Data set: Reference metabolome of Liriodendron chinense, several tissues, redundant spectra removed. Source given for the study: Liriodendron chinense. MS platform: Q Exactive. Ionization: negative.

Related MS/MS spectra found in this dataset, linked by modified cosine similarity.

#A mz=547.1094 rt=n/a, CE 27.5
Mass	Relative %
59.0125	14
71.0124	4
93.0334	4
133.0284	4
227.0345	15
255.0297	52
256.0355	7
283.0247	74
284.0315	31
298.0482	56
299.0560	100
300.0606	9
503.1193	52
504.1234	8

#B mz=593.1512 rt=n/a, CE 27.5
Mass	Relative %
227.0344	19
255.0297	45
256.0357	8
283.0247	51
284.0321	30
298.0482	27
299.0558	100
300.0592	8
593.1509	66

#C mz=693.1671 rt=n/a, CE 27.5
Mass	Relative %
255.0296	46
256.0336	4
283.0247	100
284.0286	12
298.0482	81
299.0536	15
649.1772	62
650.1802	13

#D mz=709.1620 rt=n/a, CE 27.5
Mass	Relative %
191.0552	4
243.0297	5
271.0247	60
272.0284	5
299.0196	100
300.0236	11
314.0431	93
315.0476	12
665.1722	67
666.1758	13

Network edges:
A to B: +46.0418, +C2H6O
A to C: +146.0577, +C6H10O4
C to D: +15.9949, +O

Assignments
B: Formula C27H30O15, ion [M-H]-. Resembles 3'-Methoxyapiin (COc1cc(-c2cc(=O)c3c(O)cc(OC4OC(CO)C(O)C(O)C4OC4OCC(O)(CO)C4O)cc3o2)ccc1O) but not peak for peak; possibly an isomer. Ambiguous: Tectorigenin 7-O-xylosylglucoside (COc1c(OC2OC(COC3OCC(O)C(O)C3O)C(O)C(O)C2O)cc2occ(-c3ccc(O)cc3)c(=O)c2c1O) fits too. Compound class: Phenylpropanoids and polyketides > Flavonoids.
A: C25H23O14-; most likely C25H24O14 as [M-H]-. No structure assigned. Confidence 0.98.
C: C31H33O18-; most likely C31H34O18 as [M-H]-. No structure assigned. Class: Flavonoids.
D: C31H33O19-; most likely C31H34O19 as [M-H]-. No structure assigned. Class: Flavonoids.
